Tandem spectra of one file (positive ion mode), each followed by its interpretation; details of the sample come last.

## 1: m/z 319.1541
319.154,10000 (precursor)
301.180,3745
301.144,5830 (C18H21O4+)
289.180,2405
283.169,1780
283.133,2198 (C18H19O3+)
273.185,1910
273.149,4717 (C17H21O3+)
259.133,3093 (C16H19O3+)
255.138,3708
241.122,2456 (C16H17O2+)
231.138,2303
227.143,2510
217.086,1782 (C13H13O3+)
215.107,1978 (C14H15O2+)
213.127,2649 (C15H17O+)
199.112,2220 (C14H15O+)
189.127,2249 (C13H17O+)
187.112,2070 (C13H15O+)
185.133,2629 (C14H17+)
173.096,1936 (C12H13O+)
171.117,2500 (C13H15+)
159.117,2035 (C12H15+)
157.101,2566 (C12H13+)
145.101,2205
119.086,2072 (C9H11+)
107.086,2141 (C8H11+)
81.071,1716 (C6H9+)
Ion formula C18H23O5+; adduct and structure open. Elutes at 7.2 min.

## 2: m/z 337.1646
337.165,1531 (precursor)
320.157,709
319.190,825
319.154,1633 (C18H23O5+)
305.175,1057
301.143,1008
291.160,976 (C17H23O4+)
273.149,1344 (C17H21O3+)
259.133,695 (C16H19O3+)
255.138,719 (C17H19O2+)
245.154,952 (C16H21O2+)
235.133,10000 (C14H19O3+)
231.138,906 (C15H19O2+)
217.122,861 (C14H17O2+)
213.127,692 (C15H17O+)
207.138,1740 (C13H19O2+)
189.127,1405 (C13H17O+)
175.112,1123 (C12H15O+)
171.117,742 (C13H15+)
161.096,863 (C11H13O+)
159.117,646 (C12H15+)
151.075,3411 (C9H11O2+)
133.101,753 (C10H13+)
123.081,752 (C8H11O+)
119.086,786 (C9H11+)
105.070,639 (C8H9+)
97.029,3323 (C5H5O2+)
95.086,646 (C7H11+)
Ion formula C18H25O6+; adduct and structure open. Elutes at 7.2 min.

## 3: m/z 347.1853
347.186,10000 (precursor)
329.175,7861 (C20H25O4+)
329.138,3315
311.165,4163 (C20H23O3+)
301.180,3638 (C19H25O3+)
301.144,3452 (C18H21O4+)
287.165,2389 (C18H23O3+)
283.170,5063 (C19H23O2+)
283.133,3188 (C18H19O3+)
269.154,2832 (C18H21O2+)
255.138,2793 (C17H19O2+)
241.159,1987 (C17H21O+)
241.122,1903
227.107,2374 (C15H15O2+)
223.148,1793 (C17H19+)
213.128,2092 (C15H17O+)
209.133,1924 (C16H17+)
199.112,2212 (C14H15O+)
195.117,1948 (C15H15+)
171.117,2347 (C13H15+)
161.096,1987 (C11H13O+)
159.117,1855 (C12H15+)
157.101,2612 (C12H13+)
145.101,2227
135.081,2415 (C9H11O+)
119.086,2532 (C9H11+)
107.086,1997 (C8H11+)
81.071,1866 (C6H9+)
Ion formula C20H27O5+; adduct and structure open. Elutes at 7.2 min.

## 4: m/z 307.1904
307.190,10000 (precursor)
289.180,3018 (C18H25O3+)
289.144,1676
288.697,2830
288.196,3516
271.170,1514 (C18H23O2+)
271.134,751
261.149,1168 (C16H21O3+)
251.128,1637 (C14H19O4+)
247.133,839 (C15H19O3+)
243.138,1329 (C16H19O2+)
233.117,1141
229.123,886 (C15H17O2+)
215.143,706 (C15H19O+)
205.123,876 (C13H17O2+)
201.128,1071 (C14H17O+)
191.143,1004 (C13H19O+)
187.111,926 (C13H15O+)
173.133,1008 (C13H17+)
173.096,823 (C12H13O+)
161.096,878 (C11H13O+)
159.117,973 (C12H15+)
145.101,800
133.101,812 (C10H13+)
119.086,773 (C9H11+)
109.065,969 (C7H9O+)
107.086,721 (C8H11+)
99.045,6968 (C5H7O2+)
Ion formula C18H27O4+; adduct and structure open. Elutes at 7.2 min.

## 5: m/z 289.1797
289.180,10000 (precursor)
271.169,4612 (C18H23O2+)
271.133,2603
243.175,1377 (C17H23O+)
243.138,2369 (C16H19O2+)
231.138,5552 (C15H19O2+)
229.160,2196 (C16H21O+)
229.122,1951
225.128,1223 (C16H17O+)
213.128,1979 (C15H17O+)
205.123,1206 (C13H17O2+)
201.127,1998 (C14H17O+)
189.127,1827 (C13H17O+)
187.112,2426 (C13H15O+)
185.132,1177 (C14H17+)
183.117,1251 (C14H15+)
173.096,1876 (C12H13O+)
171.117,1456 (C13H15+)
159.117,1611 (C12H15+)
159.080,1270 (C11H11O+)
157.101,1494 (C12H13+)
149.096,1482 (C10H13O+)
145.101,1674
135.081,1311 (C9H11O+)
133.101,1244 (C10H13+)
131.086,1189 (C10H11+)
119.086,1256 (C9H11+)
81.071,1360 (C6H9+)
Ion formula C18H25O3+; adduct and structure open. Elutes at 7.3 min.

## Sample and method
Source given for the study: environmental samples
Mass spectrometer: Q Exactive
Study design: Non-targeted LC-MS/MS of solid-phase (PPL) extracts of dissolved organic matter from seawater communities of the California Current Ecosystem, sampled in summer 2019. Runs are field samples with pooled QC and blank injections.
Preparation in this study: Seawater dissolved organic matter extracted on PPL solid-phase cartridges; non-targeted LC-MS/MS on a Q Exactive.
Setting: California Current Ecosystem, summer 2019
Extract: PPL solid-phase extraction
Material: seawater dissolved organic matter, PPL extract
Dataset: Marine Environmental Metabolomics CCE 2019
